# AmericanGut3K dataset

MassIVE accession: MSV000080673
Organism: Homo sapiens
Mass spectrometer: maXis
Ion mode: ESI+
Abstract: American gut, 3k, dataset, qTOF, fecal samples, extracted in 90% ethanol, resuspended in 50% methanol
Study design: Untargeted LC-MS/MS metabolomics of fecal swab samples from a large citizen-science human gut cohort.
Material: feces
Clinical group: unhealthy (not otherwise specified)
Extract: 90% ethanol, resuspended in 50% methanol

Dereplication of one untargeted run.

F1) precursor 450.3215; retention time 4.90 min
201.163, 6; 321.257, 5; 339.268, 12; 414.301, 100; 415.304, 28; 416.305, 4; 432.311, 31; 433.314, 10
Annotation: [M+H]+ of Glycoursodeoxycholic acid (C26H43NO5); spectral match. CC(CCC(=O)NCC(=O)O)C1CCC2C3C(O)CC4CC(O)CCC4(C)C3CCC12C. Class: Lipids and lipid-like molecules > Steroids and steroid derivatives.

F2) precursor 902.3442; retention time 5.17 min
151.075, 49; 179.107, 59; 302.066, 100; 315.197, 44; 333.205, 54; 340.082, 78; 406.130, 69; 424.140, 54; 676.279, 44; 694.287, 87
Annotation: Likely formula C44H55NO19 ([M+H]+, ion C44H56NO19+). Likely class: Naphthofurans. (p = 0.92)

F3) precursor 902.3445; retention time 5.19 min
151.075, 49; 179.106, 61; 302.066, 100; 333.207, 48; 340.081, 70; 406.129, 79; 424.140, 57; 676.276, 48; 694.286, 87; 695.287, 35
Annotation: Likely formula C44H55NO19 ([M+H]+, ion C44H56NO19+). Likely class: Naphthofurans. (p = 0.92)

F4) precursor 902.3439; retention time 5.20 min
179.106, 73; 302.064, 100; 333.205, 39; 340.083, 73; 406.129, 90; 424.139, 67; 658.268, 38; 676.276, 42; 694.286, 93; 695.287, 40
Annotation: Likely formula C44H55NO19 ([M+H]+, ion C44H56NO19+). Likely class: Naphthofurans. (p = 0.92)

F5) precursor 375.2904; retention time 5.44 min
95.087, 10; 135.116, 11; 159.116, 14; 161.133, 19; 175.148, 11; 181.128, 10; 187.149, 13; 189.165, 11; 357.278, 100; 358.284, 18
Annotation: Ion formula C24H39O3+; adduct and structure open. Likely class: Steroids and steroid derivatives. (p = 0.99)

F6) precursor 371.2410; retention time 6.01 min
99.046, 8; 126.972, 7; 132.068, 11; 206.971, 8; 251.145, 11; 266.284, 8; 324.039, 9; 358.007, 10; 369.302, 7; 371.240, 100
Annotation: No annotation.

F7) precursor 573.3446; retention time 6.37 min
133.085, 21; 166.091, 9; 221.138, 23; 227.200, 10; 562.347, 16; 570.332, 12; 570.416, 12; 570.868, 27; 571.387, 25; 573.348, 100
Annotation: Not annotated.

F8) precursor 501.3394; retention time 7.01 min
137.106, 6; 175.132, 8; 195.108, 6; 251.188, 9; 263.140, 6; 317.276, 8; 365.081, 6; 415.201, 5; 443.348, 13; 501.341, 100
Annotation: Not annotated.

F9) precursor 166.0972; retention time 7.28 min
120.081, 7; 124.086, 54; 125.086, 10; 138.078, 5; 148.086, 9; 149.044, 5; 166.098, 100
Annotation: Likely formula C8H11N3O ([M+H]+, ion C8H12N3O+). (p = 0.97)

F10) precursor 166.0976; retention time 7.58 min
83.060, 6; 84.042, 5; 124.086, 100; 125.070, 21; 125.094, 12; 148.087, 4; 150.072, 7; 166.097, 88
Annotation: Likely formula C8H11N3O ([M+H]+, ion C8H12N3O+). Likely class: Organonitrogen compounds. (p = 0.99).
Candidates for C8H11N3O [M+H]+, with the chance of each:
- 5% N-(4,6-dimethylpyrimidin-2-yl)acetamide, CC(=O)Nc1nc(C)cc(C)n1
- 5% N-(2,5-dimethylpyrimidin-4-yl)acetamide, CC(=O)Nc1nc(C)ncc1C (in silico)
- 90% not listed

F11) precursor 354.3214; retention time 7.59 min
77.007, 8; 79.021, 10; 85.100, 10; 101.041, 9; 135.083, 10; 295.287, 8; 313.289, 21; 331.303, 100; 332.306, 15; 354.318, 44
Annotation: No annotation.

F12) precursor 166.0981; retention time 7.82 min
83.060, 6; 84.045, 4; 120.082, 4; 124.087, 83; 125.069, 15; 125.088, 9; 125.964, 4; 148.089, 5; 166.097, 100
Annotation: Likely formula C8H11N3O ([M+H]+, ion C8H12N3O+). Likely class: Organonitrogen compounds. (p = 0.99).
Candidates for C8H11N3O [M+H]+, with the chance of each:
- 5% N-(4,6-dimethylpyrimidin-2-yl)acetamide, CC(=O)Nc1nc(C)cc(C)n1
- 5% N-(2,5-dimethylpyrimidin-4-yl)acetamide, CC(=O)Nc1nc(C)ncc1C (in silico)
- 90% not listed

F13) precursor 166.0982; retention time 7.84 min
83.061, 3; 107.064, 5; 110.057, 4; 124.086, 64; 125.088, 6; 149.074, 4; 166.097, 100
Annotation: Likely formula C8H11N3O ([M+H]+, ion C8H12N3O+). Likely class: Organonitrogen compounds. (p = 0.96).
Candidates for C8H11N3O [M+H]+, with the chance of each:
- 5% N-(4,6-dimethylpyrimidin-2-yl)acetamide, CC(=O)Nc1nc(C)cc(C)n1
- 5% N-(2,5-dimethylpyrimidin-4-yl)acetamide, CC(=O)Nc1nc(C)ncc1C (in silico)
- 90% not listed

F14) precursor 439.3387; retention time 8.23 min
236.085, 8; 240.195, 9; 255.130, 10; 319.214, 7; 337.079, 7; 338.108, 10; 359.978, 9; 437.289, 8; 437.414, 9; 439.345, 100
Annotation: Unknown.

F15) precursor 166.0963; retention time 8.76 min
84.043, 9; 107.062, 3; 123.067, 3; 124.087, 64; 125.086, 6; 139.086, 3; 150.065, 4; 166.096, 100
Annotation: Likely formula C8H11N3O ([M+H]+, ion C8H12N3O+). Likely class: Organonitrogen compounds. (p = 0.96).
Candidates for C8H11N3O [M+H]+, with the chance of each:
- 8% N-(2,5-dimethylpyrimidin-4-yl)acetamide, CC(=O)Nc1nc(C)ncc1C (in silico)
- 6% N-(2,6-dimethylpyrimidin-4-yl)acetamide, CC(=O)Nc1cc(C)nc(C)n1 (in silico)
- 6% N-(4,6-dimethylpyrimidin-2-yl)acetamide, CC(=O)Nc1nc(C)cc(C)n1
- 80% not listed

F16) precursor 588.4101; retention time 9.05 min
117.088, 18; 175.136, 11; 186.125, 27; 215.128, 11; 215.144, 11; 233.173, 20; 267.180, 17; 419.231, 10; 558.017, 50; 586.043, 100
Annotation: Not annotated.

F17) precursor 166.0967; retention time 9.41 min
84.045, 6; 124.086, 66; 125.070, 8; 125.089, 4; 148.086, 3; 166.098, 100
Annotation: Likely formula C8H11N3O ([M+H]+, ion C8H12N3O+). Likely class: Organonitrogen compounds. (p = 0.99).
Candidates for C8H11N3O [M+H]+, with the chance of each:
- 5% N-(4,6-dimethylpyrimidin-2-yl)acetamide, CC(=O)Nc1nc(C)cc(C)n1
- 5% N-(2,5-dimethylpyrimidin-4-yl)acetamide, CC(=O)Nc1nc(C)ncc1C (in silico)
- 90% not listed

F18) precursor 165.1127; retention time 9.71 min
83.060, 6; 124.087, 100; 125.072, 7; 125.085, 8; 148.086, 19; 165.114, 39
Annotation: Ion formula C8H13N4+; adduct and structure open. (p = 1.00)
